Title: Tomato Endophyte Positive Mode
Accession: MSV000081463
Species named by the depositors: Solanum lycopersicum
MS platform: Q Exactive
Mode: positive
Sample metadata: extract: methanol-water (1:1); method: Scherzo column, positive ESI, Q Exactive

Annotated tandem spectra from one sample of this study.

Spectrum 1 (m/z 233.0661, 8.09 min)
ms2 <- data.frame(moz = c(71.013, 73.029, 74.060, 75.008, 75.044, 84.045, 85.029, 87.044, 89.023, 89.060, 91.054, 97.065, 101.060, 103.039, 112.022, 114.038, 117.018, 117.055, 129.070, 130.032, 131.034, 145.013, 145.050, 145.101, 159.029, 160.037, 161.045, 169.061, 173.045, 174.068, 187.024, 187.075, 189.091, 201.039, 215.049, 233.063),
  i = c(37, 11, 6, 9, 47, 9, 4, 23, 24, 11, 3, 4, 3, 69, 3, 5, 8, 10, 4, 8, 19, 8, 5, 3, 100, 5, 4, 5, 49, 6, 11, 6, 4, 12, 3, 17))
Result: Ion formula C9H13O7+; adduct and structure open.
Assigned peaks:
- 71.013 C3H3O2+
- 73.029 C3H5O2+
- 75.008 C2H3O3+
- 75.044 C3H7O2+
- 85.029 C4H5O2+
- 87.044 C4H7O2+
- 89.023 C3H5O3+
- 89.060 C4H9O2+
- 103.039 C4H7O3+
- 117.018 C4H5O4+
- 117.055 C5H9O3+
- 131.034 C5H7O4+
- 145.013 C5H5O5+
- 145.050 C6H9O4+
- 159.029 C6H7O5+
- 161.045 C6H9O5+
- 173.045 C7H9O5+
- 187.024 C7H7O6+
- 201.039 C8H9O6+

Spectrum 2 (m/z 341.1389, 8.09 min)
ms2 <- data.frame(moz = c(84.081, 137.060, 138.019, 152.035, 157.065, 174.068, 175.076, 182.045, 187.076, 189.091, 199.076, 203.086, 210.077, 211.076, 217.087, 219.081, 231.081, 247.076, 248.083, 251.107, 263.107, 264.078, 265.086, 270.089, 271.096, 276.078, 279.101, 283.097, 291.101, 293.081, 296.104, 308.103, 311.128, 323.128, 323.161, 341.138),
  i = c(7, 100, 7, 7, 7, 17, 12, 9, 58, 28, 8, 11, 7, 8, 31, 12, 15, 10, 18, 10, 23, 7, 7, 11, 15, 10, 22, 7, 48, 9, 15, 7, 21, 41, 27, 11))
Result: Ion formula C20H21O5+; adduct and structure open.
Assigned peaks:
- 137.060 C8H9O2+
- 157.065 C11H9O+
- 174.068 C11H10O2+•
- 175.076 C11H11O2+
- 187.076 C12H11O2+
- 189.091 C12H13O2+
- 199.076 C13H11O2+
- 203.086 C16H11+
- 211.076 C14H11O2+
- 217.087 C13H13O3+
- 219.081 C16H11O+
- 231.081 C17H11O+
- 247.076 C17H11O2+
- 248.083 C17H12O2+•
- 251.107 C17H15O2+
- 263.107 C18H15O2+
- 265.086 C17H13O3+
- 270.089 C16H14O4+•
- 271.096 C16H15O4+
- 276.078 C18H12O3+•
- 279.101 C18H15O3+
- 283.097 C17H15O4+
- 291.101 C19H15O3+
- 293.081 C18H13O4+
- 296.104 C18H16O4+•
- 311.128 C19H19O4+
- 323.128 C20H19O4+
- 341.138 C20H21O5+ precursor

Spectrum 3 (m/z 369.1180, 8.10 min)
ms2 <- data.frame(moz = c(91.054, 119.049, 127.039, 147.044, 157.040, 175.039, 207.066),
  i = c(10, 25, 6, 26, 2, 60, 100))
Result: Ion formula C17H21O9+; adduct and structure open.
Assigned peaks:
- 91.054 C7H7+
- 119.049 C8H7O+
- 127.039 C6H7O3+
- 147.044 C9H7O2+
- 175.039 C10H7O3+
- 207.066 C11H11O4+

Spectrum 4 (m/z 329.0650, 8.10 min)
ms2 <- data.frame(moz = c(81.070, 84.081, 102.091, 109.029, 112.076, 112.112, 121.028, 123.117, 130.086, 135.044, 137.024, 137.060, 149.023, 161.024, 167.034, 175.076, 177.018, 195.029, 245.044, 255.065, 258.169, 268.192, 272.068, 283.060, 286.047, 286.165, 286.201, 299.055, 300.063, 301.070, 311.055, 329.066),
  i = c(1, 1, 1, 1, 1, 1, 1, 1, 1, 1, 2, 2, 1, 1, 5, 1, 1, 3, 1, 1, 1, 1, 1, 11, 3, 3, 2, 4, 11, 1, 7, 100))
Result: Likely formula C17H12O7 ([M+H]+, ion C17H13O7+).
Assigned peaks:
- 109.029 C6H5O2+
- 121.028 C7H5O2+
- 135.044 C8H7O2+
- 137.024 C7H5O3+
- 149.023 C8H5O3+
- 161.024 C9H5O3+
- 167.034 C8H7O4+
- 177.018 C9H5O4+
- 195.029 C9H7O5+
- 245.044 C13H9O5+
- 255.065 C15H11O4+
- 283.060 C16H11O5+
- 286.047 C15H10O6+•
- 299.055 C16H11O6+
- 300.063 C16H12O6+•
- 301.070 C16H13O6+
- 311.055 C17H11O6+
- 329.066 C17H13O7+ precursor

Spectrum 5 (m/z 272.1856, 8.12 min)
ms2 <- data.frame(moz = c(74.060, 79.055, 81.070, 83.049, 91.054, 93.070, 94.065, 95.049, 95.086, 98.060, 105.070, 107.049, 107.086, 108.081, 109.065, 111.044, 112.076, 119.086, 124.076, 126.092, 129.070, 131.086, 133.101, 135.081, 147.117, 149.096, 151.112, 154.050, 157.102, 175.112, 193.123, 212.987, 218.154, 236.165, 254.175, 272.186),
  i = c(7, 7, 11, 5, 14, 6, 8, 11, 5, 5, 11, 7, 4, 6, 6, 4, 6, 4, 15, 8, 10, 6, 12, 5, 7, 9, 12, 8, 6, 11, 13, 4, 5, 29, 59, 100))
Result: Ion formula C14H26NO4+; adduct and structure open.
Assigned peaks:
- 74.060 C3H8NO+
- 79.055 C6H7+
- 81.070 C6H9+
- 83.049 C5H7O+
- 91.054 C7H7+
- 93.070 C7H9+
- 94.065 C6H8N+
- 95.049 C6H7O+
- 95.086 C7H11+
- 98.060 C5H8NO+
- 105.070 C8H9+
- 107.049 C7H7O+
- 107.086 C8H11+
- 108.081 C7H10N+
- 109.065 C7H9O+
- 111.044 C6H7O2+
- 112.076 C6H10NO+
- 119.086 C9H11+
- 124.076 C7H10NO+
- 126.092 C7H12NO+
- 129.070 C10H9+
- 131.086 C10H11+
- 133.101 C10H13+
- 135.081 C9H11O+
- 147.117 C11H15+
- 149.096 C10H13O+
- 151.112 C10H15O+
- 157.102 C12H13+
- 175.112 C12H15O+
- 193.123 C12H17O2+
- 218.154 C14H20NO+
- 236.165 C14H22NO2+
- 254.175 C14H24NO3+
- 272.186 C14H26NO4+ precursor
